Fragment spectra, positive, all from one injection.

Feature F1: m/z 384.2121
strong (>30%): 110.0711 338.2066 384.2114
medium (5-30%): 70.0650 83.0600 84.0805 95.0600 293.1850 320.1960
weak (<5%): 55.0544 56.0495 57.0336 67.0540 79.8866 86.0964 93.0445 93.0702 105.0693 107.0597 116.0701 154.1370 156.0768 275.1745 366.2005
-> Likely formula C18H29N3O6 ([M+H]+, ion C18H30N3O6+). tR 3.6 min.
Possible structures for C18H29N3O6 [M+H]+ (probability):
- 0.12 O=C(O)CCCCCCCCCC(O)C(=O)NC(Cc1cnc[nH]1)C(=O)O (in silico)
- 0.03 O=C(CCCCCCCC(=O)OCCCO)NC(Cc1c[nH]cn1)C(=O)O (in silico)
- 0.85 none of these
Assigned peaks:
- 55.0544: C4H7+
- 56.0495: C3H6N+
- 57.0336: C3H5O+
- 67.0540: C5H7+
- 70.0650: C4H8N+
- 83.0600: C4H7N2+
- 84.0805: C5H10N+
- 86.0964: C5H12N+
- 93.0445: C5H5N2+
- 93.0702: C7H9+
- 95.0600: C5H7N2+
- 105.0693: C8H9+
- 107.0597: C6H7N2+
- 110.0711: C5H8N3+
- 116.0701: C5H10NO2+
- 156.0768: C6H10N3O2+
- 275.1745: C16H23N2O2+ loss of C2H7NO4
- 293.1850: C16H25N2O3+ loss of C2H5NO3
- 320.1960: C17H26N3O3+ loss of CH2O2 + H2O
- 338.2066: C17H28N3O4+ loss of CH2O2
- 366.2005: C18H28N3O5+ loss of H2O
- 384.2114: C18H30N3O6+ (precursor)

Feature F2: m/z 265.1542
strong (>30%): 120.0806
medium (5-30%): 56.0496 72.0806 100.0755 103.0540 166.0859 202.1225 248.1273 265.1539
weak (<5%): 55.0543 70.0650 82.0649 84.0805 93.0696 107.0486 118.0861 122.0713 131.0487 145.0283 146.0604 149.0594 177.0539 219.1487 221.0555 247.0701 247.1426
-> Composition C14H21N2O3+; not identified further. tR 3.6 min.
Assigned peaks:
- 56.0496: C3H6N+
- 72.0806: C4H10N+ loss of C10H11NO3
- 100.0755: C5H10NO+ loss of C9H11NO2
- 103.0540: C8H7+ loss of C6H14N2O3
- 120.0806: C8H10N+ loss of C6H11NO3
- 131.0487: C9H7O+ loss of C5H14N2O2
- 166.0859: C9H12NO2+ loss of C5H9NO
- 202.1225: C13H16NO+ loss of CH5NO2
- 248.1273: C14H18NO3+ loss of NH3
- 265.1539: C14H21N2O3+ (precursor)

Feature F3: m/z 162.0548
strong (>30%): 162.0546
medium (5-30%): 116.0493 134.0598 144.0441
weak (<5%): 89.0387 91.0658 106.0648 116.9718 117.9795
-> Likely formula C9H7NO2 ([M+H]+, ion C9H8NO2+). tR 3.6 min.
Possible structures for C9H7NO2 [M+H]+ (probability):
- 0.06 Quinoline-4,8-diol, Oc1ccnc2c(O)cccc12
- 0.05 quinoline-2,6-diol, Oc1ccc2nc(O)ccc2c1
- 0.04 1,5-isoquinolinediol, O=c1[nH]ccc2c(O)cccc12
- 0.04 4,6-Dihydroxyquinoline, O=c1cc[nH]c2ccc(O)cc12
- 0.81 none of these
Assigned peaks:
- 89.0387: C7H5+ loss of C2H3NO2
- 106.0648: C7H8N+ loss of C2O2
- 116.0493: C8H6N+ loss of CH2O2
- 134.0598: C8H8NO+ loss of CO
- 144.0441: C9H6NO+ loss of H2O
- 162.0546: C9H8NO2+ (precursor)

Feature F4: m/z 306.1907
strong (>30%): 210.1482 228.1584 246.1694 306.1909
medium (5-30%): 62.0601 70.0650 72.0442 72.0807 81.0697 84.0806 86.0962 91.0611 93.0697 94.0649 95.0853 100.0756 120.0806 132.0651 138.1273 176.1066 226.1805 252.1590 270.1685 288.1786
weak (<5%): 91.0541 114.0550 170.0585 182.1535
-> Likely formula C14H27NO6 ([M+H]+, ion C14H28NO6+). tR 3.7 min.
Assigned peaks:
- 62.0601: C2H8NO+
- 70.0650: C4H8N+
- 72.0442: C3H6NO+
- 72.0807: C4H10N+
- 81.0697: C6H9+
- 84.0806: C5H10N+
- 86.0962: C5H12N+
- 91.0541: C7H7+
- 93.0697: C7H9+
- 94.0649: C6H8N+
- 95.0853: C7H11+
- 100.0756: C5H10NO+
- 114.0550: C5H8NO2+ loss of C9H20O4
- 120.0806: C8H10N+ loss of C6H18O6
- 132.0651: C5H10NO3+ loss of C9H18O3
- 138.1273: C9H16N+ loss of C5H12O6
- 176.1066: C11H14NO+ loss of C3H14O5
- 182.1535: C11H20NO+ loss of C3H8O5
- 210.1482: C12H20NO2+ loss of C2H8O4
- 226.1805: C13H24NO2+ loss of CH4O4
- 228.1584: C12H22NO3+ loss of C2H6O3
- 246.1694: C12H24NO4+ loss of C2H4O2
- 252.1590: C14H22NO3+ loss of 3 H2O
- 270.1685: C14H24NO4+ loss of 2 H2O
- 306.1909: C14H28NO6+ (precursor)

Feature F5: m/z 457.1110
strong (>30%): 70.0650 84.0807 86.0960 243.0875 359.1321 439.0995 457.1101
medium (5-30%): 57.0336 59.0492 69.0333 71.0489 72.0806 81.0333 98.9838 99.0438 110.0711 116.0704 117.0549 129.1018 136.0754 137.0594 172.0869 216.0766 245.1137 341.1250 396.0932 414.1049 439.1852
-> Tentative: flavin mononucleotide (C17H21N4O9P, [M+H]+), Cc1cc2nc3c(=O)[nH]c(=O)nc-3n(CC(O)C(O)C(O)COP(=O)(O)O)c2cc1C, or a close isomer. tR 3.7 min.
Assigned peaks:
- 57.0336: C3H5O+
- 59.0492: C3H7O+
- 69.0333: C4H5O+
- 70.0650: C4H8N+
- 71.0489: C4H7O+
- 72.0806: C4H10N+
- 81.0333: C5H5O+
- 84.0807: C5H10N+
- 98.9838: H4O4P+
- 99.0438: C5H7O2+
- 116.0704: C5H10NO2+
- 117.0549: C5H9O3+
- 172.0869: C10H10N3+
- 216.0766: C11H10N3O2+
- 243.0875: C12H11N4O2+
- 341.1250: C15H22N2O5P+ loss of C2N2O4
- 414.1049: C16H21N3O8P+ loss of HNCO
- 439.0995: C17H20N4O8P+ loss of H2O
- 457.1101: C17H22N4O9P+ (precursor)

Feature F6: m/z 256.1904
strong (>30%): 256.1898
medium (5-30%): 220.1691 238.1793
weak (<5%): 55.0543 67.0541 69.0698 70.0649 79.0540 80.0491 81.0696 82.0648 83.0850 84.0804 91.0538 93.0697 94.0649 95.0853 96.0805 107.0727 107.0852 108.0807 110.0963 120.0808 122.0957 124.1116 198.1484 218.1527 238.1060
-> Composition C14H26NO3+; not identified further. tR 3.7 min.
Assigned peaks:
- 55.0543: C4H7+
- 67.0541: C5H7+ loss of C9H19NO3
- 69.0698: C5H9+ loss of C9H17NO3
- 70.0649: C4H8N+ loss of C10H18O3
- 79.0540: C6H7+ loss of C8H19NO3
- 81.0696: C6H9+ loss of C8H17NO3
- 82.0648: C5H8N+ loss of C9H18O3
- 93.0697: C7H9+ loss of C7H17NO3
- 94.0649: C6H8N+ loss of C8H18O3
- 95.0853: C7H11+ loss of C7H15NO3
- 96.0805: C6H10N+ loss of C8H16O3
- 107.0852: C8H11+ loss of C6H15NO3
- 108.0807: C7H10N+ loss of C7H16O3
- 110.0963: C7H12N+ loss of C7H14O3
- 120.0808: C8H10N+ loss of C6H16O3
- 122.0957: C8H12N+ loss of C6H14O3
- 124.1116: C8H14N+ loss of C6H12O3
- 220.1691: C14H22NO+ loss of 2 H2O
- 238.1793: C14H24NO2+ loss of H2O
- 256.1898: C14H26NO3+ (precursor)

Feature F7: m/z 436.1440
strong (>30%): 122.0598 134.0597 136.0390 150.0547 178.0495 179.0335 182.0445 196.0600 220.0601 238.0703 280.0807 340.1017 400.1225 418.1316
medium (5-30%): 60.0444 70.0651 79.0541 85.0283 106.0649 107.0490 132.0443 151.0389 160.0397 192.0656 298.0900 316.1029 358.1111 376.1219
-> Likely formula C17H25NO12 ([M+H]+, ion C17H26NO12+). tR 3.7 min.
Possible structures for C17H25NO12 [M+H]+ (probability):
- 0.46 CC(=O)NC1C(O)CC(O)(C(=O)O)OC1C(OC(C)=O)C(COC(C)=O)OC(C)=O
- 0.22 CC(=O)NC1C(OC(C)=O)CC(O)(C(=O)O)OC1C(OC(C)=O)C(O)COC(C)=O
- 0.06 CC(=O)NC1C(OC(C)=O)CC(O)(C(=O)O)OC1C(O)C(COC(C)=O)OC(C)=O
- 0.26 none of these
Assigned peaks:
- 60.0444: C2H6NO+
- 70.0651: C4H8N+
- 79.0541: C6H7+
- 85.0283: C4H5O2+
- 106.0649: C7H8N+
- 107.0490: C7H7O+
- 122.0598: C7H8NO+
- 132.0443: C8H6NO+
- 134.0597: C8H8NO+
- 136.0390: C7H6NO2+
- 150.0547: C8H8NO2+
- 151.0389: C8H7O3+
- 160.0397: C9H6NO2+
- 178.0495: C9H8NO3+
- 179.0335: C9H7O4+
- 182.0445: C8H8NO4+
- 192.0656: C10H10NO3+
- 196.0600: C9H10NO4+
- 220.0601: C11H10NO4+
- 238.0703: C11H12NO5+ loss of C6H14O7
- 316.1029: C13H18NO8+ loss of C4H8O4
- 340.1017: C15H18NO8+ loss of C2H8O4
- 376.1219: C15H22NO10+ loss of C2H4O2
- 400.1225: C17H22NO10+ loss of 2 H2O

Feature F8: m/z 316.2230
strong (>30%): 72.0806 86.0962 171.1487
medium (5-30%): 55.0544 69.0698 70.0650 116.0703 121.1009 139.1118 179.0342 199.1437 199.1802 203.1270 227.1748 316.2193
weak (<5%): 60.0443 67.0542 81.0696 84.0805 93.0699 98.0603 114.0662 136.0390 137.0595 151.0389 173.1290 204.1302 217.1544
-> Likely formula C15H29N3O4 ([M+H]+, ion C15H30N3O4+). tR 3.7 min.
Assigned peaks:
- 55.0544: C4H7+
- 67.0542: C5H7+
- 69.0698: C5H9+
- 70.0650: C4H8N+
- 72.0806: C4H10N+
- 81.0696: C6H9+
- 86.0962: C5H12N+
- 93.0699: C7H9+
- 116.0703: C5H10NO2+
- 121.1009: C9H13+ loss of C6H17N3O4
- 139.1118: C9H15O+ loss of C6H15N3O3
- 151.0389: C8H7O3+ loss of C7H23N3O
- 171.1487: C9H19N2O+ loss of C6H11NO3
- 199.1437: C10H19N2O2+ loss of C5H11NO2
- 199.1802: C11H23N2O+ loss of C4H7NO3
- 203.1270: C10H19O4+ loss of C5H11N3
- 217.1544: C10H21N2O3+ loss of C5H9NO
- 227.1748: C12H23N2O2+ loss of C3H7NO2
- 316.2193: C15H30N3O4+ (precursor)

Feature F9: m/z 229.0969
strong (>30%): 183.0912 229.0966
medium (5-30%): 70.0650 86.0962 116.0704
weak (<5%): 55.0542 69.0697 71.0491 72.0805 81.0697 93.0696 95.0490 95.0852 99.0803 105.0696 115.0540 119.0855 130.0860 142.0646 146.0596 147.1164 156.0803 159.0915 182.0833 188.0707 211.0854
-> Likely formula C13H12N2O2 ([M+H]+, ion C13H13N2O2+). tR 3.7 min.
Possible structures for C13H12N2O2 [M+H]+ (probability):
- 0.43 CC1=NC(C(=O)O)Cc2c1[nH]c1ccccc21
- 0.03 2-[1-(2-cyanoethyl)indol-3-yl]acetic acid, N#CCCn1cc(CC(=O)O)c2ccccc21
- 0.54 none of these
Assigned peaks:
- 70.0650: C4H8N+ loss of C9H5NO2
- 183.0912: C12H11N2+ loss of CH2O2
- 229.0966: C13H13N2O2+ (precursor)

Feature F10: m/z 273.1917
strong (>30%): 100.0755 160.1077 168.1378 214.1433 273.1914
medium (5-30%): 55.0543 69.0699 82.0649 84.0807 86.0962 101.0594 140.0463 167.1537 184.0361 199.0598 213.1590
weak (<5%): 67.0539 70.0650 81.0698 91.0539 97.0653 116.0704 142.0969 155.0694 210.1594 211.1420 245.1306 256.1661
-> Likely formula C12H24N4O3 ([M+H]+, ion C12H25N4O3+). Class: Carboxylic acids and derivatives. tR 3.7 min.
Possible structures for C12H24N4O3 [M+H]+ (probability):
- 0.18 CCC(C)C(NC(=O)CCCCNC(=N)N)C(=O)O (in silico)
- 0.04 CC(C)CC(NC(=O)CCCCNC(=N)N)C(=O)O (in silico)
- 0.78 none of these
Assigned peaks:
- 55.0543: C4H7+
- 67.0539: C5H7+
- 69.0699: C5H9+
- 70.0650: C4H8N+
- 81.0698: C6H9+ loss of C6H16N4O3
- 82.0649: C5H8N+ loss of C7H17N3O3
- 84.0807: C5H10N+ loss of C7H15N3O3
- 86.0962: C5H12N+ loss of C7H13N3O3
- 91.0539: C7H7+ loss of C5H18N4O3
- 97.0653: C6H9O+ loss of C6H16N4O2
- 100.0755: C5H10NO+ loss of C7H15N3O2
- 101.0594: C5H9O2+ loss of C7H16N4O
- 116.0704: C5H10NO2+ loss of C7H15N3O
- 140.0463: C7H8O3+•
- 142.0969: C6H12N3O+ loss of C6H13NO2
- 155.0694: C8H11O3+ loss of C4H14N4
- 160.1077: C6H14N3O2+ loss of C6H11NO
- 167.1537: C10H19N2+ loss of C2H6N2O3
- 168.1378: C10H18NO+ loss of C2H7N3O2
- 210.1594: C11H20N3O+ loss of CH5NO2
- 213.1590: C11H21N2O2+ loss of CH4N2O
- 214.1433: C11H20NO3+ loss of CH5N3
- 273.1914: C12H25N4O3+ (precursor)

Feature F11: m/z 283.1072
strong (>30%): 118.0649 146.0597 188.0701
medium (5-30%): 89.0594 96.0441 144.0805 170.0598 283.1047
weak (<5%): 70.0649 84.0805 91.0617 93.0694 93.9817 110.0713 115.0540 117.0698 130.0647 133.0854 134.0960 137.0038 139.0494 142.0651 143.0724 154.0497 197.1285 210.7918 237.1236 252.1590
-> Composition C16H15N2O3+; not identified further. tR 3.7 min.
Possible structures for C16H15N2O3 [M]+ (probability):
- 0.23 O=C(O)C(Cc1c[nH]c2ccccc12)[n+]1cccc(O)c1 (in silico)
- 0.77 none of these
Assigned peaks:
- 96.0441: C5H6NO+ loss of C11H9NO2
- 118.0649: C8H8N+ loss of C8H7NO3
- 144.0805: C10H10N+ loss of C6H5NO3
- 146.0597: C9H8NO+ loss of C7H7NO2
- 170.0598: C11H8NO+ loss of C5H7NO2
- 188.0701: C11H10NO2+ loss of C5H5NO
- 283.1047: C16H15N2O3+ (precursor)

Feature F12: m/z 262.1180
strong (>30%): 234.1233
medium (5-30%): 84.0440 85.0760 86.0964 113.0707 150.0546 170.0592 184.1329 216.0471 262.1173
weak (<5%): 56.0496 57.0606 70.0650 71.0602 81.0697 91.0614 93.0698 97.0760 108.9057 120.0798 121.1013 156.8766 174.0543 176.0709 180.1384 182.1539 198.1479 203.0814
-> Likely formula C13H15N3O3 ([M+H]+, ion C13H16N3O3+). tR 3.7 min.
Assigned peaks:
- 56.0496: C3H6N+
- 70.0650: C4H8N+ loss of C9H8N2O3
- 71.0602: C3H7N2+ loss of C10H9NO3
- 81.0697: C6H9+ loss of C7H7N3O3
- 84.0440: C4H6NO+ loss of C9H10N2O2
- 85.0760: C4H9N2+ loss of C9H7NO3
- 86.0964: C5H12N+ loss of C8H4N2O3
- 113.0707: C5H9N2O+ loss of C8H7NO2
- 150.0546: C8H8NO2+ loss of C5H8N2O
- 170.0592: C11H8NO+ loss of C2H8N2O2
- 203.0814: C11H11N2O2+ loss of C2H5NO
- 234.1233: C12H16N3O2+ loss of CO
- 262.1173: C13H16N3O3+ (precursor)

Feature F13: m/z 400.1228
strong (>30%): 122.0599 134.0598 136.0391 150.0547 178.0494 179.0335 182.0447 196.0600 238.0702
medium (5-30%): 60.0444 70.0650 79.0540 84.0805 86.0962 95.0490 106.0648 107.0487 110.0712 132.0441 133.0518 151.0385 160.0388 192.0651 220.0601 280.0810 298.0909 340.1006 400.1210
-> Composition C17H22NO10+; not identified further. tR 3.7 min.
Assigned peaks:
- 60.0444: C2H6NO+
- 70.0650: C4H8N+
- 79.0540: C6H7+
- 84.0805: C5H10N+
- 86.0962: C5H12N+
- 95.0490: C6H7O+
- 106.0648: C7H8N+
- 107.0487: C7H7O+
- 122.0599: C7H8NO+
- 132.0441: C8H6NO+
- 133.0518: C8H7NO+•
- 134.0598: C8H8NO+
- 136.0391: C7H6NO2+
- 150.0547: C8H8NO2+
- 151.0385: C8H7O3+
- 160.0388: C9H6NO2+
- 178.0494: C9H8NO3+
- 179.0335: C9H7O4+
- 182.0447: C8H8NO4+
- 192.0651: C10H10NO3+
- 196.0600: C9H10NO4+
- 220.0601: C11H10NO4+ loss of C6H12O6
- 238.0702: C11H12NO5+ loss of C6H10O5
- 280.0810: C13H14NO6+ loss of C4H8O4
- 298.0909: C13H16NO7+ loss of C4H6O3
- 400.1210: C17H22NO10+ (precursor)

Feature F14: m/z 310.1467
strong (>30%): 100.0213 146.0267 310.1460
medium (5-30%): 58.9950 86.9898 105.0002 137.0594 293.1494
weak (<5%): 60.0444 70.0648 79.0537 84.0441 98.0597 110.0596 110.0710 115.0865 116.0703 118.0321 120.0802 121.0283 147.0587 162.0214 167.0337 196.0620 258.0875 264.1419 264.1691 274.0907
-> Best formula C16H23NO3S as [M+H]+; not identified further. tR 3.7 min.
Assigned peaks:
- 58.9950: C2H3S+
- 86.9898: C3H3OS+
- 98.0597: C5H8NO+
- 100.0213: C4H6NS+
- 105.0002: C3H5O2S+
- 121.0283: C7H5O2+ loss of C9H19NOS
- 137.0594: C8H9O2+ loss of C8H15NOS
- 146.0267: C5H8NO2S+ loss of C11H16O
- 162.0214: C5H8NO3S+ loss of C11H16
- 310.1460: C16H24NO3S+ (precursor)

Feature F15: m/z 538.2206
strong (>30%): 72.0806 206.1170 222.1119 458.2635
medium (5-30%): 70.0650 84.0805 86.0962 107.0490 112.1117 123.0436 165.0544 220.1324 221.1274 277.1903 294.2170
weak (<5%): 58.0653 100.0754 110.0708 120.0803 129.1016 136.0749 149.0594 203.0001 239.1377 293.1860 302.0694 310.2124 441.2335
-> Likely formula C25H35N3O8S ([M+H]+, ion C25H36N3O8S+). tR 3.8 min.
Assigned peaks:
- 58.0653: C3H8N+
- 70.0650: C4H8N+
- 72.0806: C4H10N+
- 84.0805: C5H10N+
- 86.0962: C5H12N+
- 100.0754: C5H10NO+
- 107.0490: C7H7O+
- 112.1117: C7H14N+
- 120.0803: C8H10N+
- 123.0436: C7H7O2+
- 165.0544: C9H9O3+
- 206.1170: C12H16NO2+
- 220.1324: C13H18NO2+
- 221.1274: C12H17N2O2+
- 222.1119: C12H16NO3+
- 277.1903: C16H25N2O2+
- 294.2170: C16H28N3O2+
- 458.2635: C25H36N3O5+ loss of SO3

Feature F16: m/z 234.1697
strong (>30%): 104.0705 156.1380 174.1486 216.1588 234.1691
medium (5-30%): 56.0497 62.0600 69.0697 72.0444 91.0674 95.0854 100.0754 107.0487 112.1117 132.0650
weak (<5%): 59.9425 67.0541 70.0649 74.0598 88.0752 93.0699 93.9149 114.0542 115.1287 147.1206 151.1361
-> Likely formula C11H23NO4 ([M+H]+, ion C11H24NO4+). tR 3.8 min.
Possible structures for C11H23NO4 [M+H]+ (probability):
- 0.10 CCCCCC(O)C(CC(=O)O)NCCO (in silico)
- 0.90 none of these
Assigned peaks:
- 56.0497: C3H6N+ loss of C8H18O4
- 62.0600: C2H8NO+ loss of C9H16O3
- 69.0697: C5H9+ loss of C6H15NO4
- 70.0649: C4H8N+ loss of C7H16O4
- 72.0444: C3H6NO+ loss of C8H18O3
- 74.0598: C3H8NO+ loss of C8H16O3
- 88.0752: C4H10NO+ loss of C7H14O3
- 95.0854: C7H11+ loss of C4H13NO4
- 100.0754: C5H10NO+ loss of C6H14O3
- 104.0705: C4H10NO2+ loss of C7H14O2
- 107.0487: C7H7O+ loss of C4H17NO3
- 112.1117: C7H14N+ loss of C4H10O4
- 114.0542: C5H8NO2+ loss of C6H16O2
- 132.0650: C5H10NO3+ loss of C6H14O
- 156.1380: C9H18NO+ loss of C2H6O3
- 174.1486: C9H20NO2+ loss of C2H4O2
- 216.1588: C11H22NO3+ loss of H2O
- 234.1691: C11H24NO4+ (precursor)

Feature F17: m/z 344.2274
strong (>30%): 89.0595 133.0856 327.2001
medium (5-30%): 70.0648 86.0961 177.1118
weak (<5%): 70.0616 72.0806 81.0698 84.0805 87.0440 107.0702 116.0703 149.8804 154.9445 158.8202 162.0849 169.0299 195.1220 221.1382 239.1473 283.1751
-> [M+NH4]+ of C14H30O8: heptaethylene glycol, OCCOCCOCCOCCOCCOCCOCCO. tR 3.8 min.
Possible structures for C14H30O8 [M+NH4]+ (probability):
- 0.95 heptaethylene glycol, OCCOCCOCCOCCOCCOCCOCCO
- 0.05 none of these
Assigned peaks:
- 87.0440: C4H7O2+
- 89.0595: C4H9O2+ from *CCOCCO
- 133.0856: C6H13O3+ from *CCOCCOCCO
- 177.1118: C8H17O4+ from *CCOCCOCCOCCO
- 283.1751: C12H27O7+ from *OCCOCCOCCOCCOCCOCCO
- 327.2001: C14H31O8+ loss of NH3

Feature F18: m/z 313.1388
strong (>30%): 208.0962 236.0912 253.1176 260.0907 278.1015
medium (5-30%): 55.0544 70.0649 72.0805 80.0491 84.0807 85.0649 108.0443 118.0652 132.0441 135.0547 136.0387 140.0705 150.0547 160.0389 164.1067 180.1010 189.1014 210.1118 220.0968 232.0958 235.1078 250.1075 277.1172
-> Composition C14H21N2O6+; not identified further. tR 3.8 min.
Assigned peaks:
- 55.0544: C4H7+
- 70.0649: C4H8N+
- 72.0805: C4H10N+
- 80.0491: C5H6N+
- 84.0807: C5H10N+
- 85.0649: C5H9O+
- 108.0443: C6H6NO+
- 118.0652: C8H8N+ loss of C6H13NO6
- 132.0441: C8H6NO+ loss of C6H15NO5
- 135.0547: C7H7N2O+ loss of C7H14O5
- 136.0387: C7H6NO2+ loss of C7H15NO4
- 140.0705: C7H10NO2+ loss of C7H11NO4
- 150.0547: C8H8NO2+ loss of C6H13NO4
- 160.0389: C9H6NO2+ loss of C5H15NO4
- 164.1067: C10H14NO+ loss of C4H7NO5
- 180.1010: C10H14NO2+ loss of C4H7NO4
- 189.1014: C11H13N2O+ loss of C3H8O5
- 208.0962: C11H14NO3+ loss of C3H7NO3
- 210.1118: C11H16NO3+ loss of C3H5NO3
- 220.0968: C12H14NO3+ loss of C2H7NO3
- 232.0958: C13H14NO3+ loss of CH7NO3
- 235.1078: C12H15N2O3+ loss of C2H6O3
- 236.0912: C12H14NO4+ loss of C2H7NO2
- 250.1075: C13H16NO4+ loss of CH5NO2
- 253.1176: C12H17N2O4+ loss of C2H4O2
- 260.0907: C14H14NO4+ loss of 2 H2O + NH3
- 277.1172: C14H17N2O4+ loss of 2 H2O
- 278.1015: C14H16NO5+ loss of H2O + NH3

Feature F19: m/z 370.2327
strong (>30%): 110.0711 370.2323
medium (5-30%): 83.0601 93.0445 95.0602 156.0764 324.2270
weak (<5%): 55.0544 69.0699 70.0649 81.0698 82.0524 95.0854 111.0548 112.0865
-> Ion formula probably C18H32N3O5+. Class: Carboxylic acids and derivatives. tR 3.8 min.
Assigned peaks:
- 83.0601: C4H7N2+
- 93.0445: C5H5N2+
- 95.0602: C5H7N2+
- 110.0711: C5H8N3+
- 112.0865: C5H10N3+
- 156.0764: C6H10N3O2+
- 324.2270: C17H30N3O3+ loss of CH2O2
- 370.2323: C18H32N3O5+ (precursor)

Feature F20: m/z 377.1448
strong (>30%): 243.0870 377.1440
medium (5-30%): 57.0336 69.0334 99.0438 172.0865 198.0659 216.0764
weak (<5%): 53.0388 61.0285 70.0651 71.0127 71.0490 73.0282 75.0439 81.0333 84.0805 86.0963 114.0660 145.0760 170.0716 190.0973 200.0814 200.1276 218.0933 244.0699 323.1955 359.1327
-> [M+H]+ of Riboflavin (C17H20N4O6); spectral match. c1(C)cc2c(cc1C)nc1c(=O)[nH]c(=O)nc-1n2CC(O)C(O)C(O)CO. tR 3.8 min.
Assigned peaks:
- 53.0388: C4H5+
- 57.0336: C3H5O+
- 61.0285: C2H5O2+
- 69.0334: C4H5O+
- 71.0127: C3H3O2+
- 71.0490: C4H7O+
- 73.0282: C3H5O2+
- 75.0439: C3H7O2+
- 81.0333: C5H5O+
- 99.0438: C5H7O2+
- 172.0865: C10H10N3+
- 190.0973: C10H12N3O+ loss of C7H9NO5
- 198.0659: C11H8N3O+ loss of C6H13NO5
- 200.0814: C11H10N3O+ loss of C6H11NO5
- 216.0764: C11H10N3O2+ loss of C6H11NO4
- 243.0870: C12H11N4O2+ from *n1c2nc(=O)[nH]c(=O)c-2nc2cc(C)c(C)cc21
- 377.1440: C17H21N4O6+ (precursor)

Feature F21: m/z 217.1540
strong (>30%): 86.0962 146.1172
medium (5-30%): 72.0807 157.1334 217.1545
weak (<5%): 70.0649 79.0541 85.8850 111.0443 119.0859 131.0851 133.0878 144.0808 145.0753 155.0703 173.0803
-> Likely formula C10H20N2O3 ([M+H]+, ion C10H21N2O3+). tR 3.9 min.
Assigned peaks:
- 72.0807: C4H10N+ loss of C6H11NO3
- 86.0962: C5H12N+ loss of C5H9NO3
- 146.1172: C7H16NO2+ loss of C3H5NO
- 157.1334: C8H17N2O+ loss of C2H4O2
- 217.1545: C10H21N2O3+ (precursor)

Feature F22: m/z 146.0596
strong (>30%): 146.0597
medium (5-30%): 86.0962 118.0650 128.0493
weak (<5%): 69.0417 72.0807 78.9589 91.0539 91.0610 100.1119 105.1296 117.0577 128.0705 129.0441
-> Composition C9H8NO+; not identified further. tR 3.9 min.
Assigned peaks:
- 91.0539: C7H7+ loss of C2HNO
- 118.0650: C8H8N+ loss of CO
- 128.0493: C9H6N+ loss of H2O
- 146.0597: C9H8NO+ (precursor)

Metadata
Organism: Mus musculus
MS platform: Q Exactive
Study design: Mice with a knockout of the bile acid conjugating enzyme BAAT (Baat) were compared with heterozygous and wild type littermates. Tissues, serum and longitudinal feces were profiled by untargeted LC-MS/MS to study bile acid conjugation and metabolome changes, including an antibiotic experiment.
Material: feces
Genotype: Baat knockout
Extract: 70% methanol
Data set: BAAT knockout mouse metabolome
Keywords: Mouse, bile acid, BAAT
Accession: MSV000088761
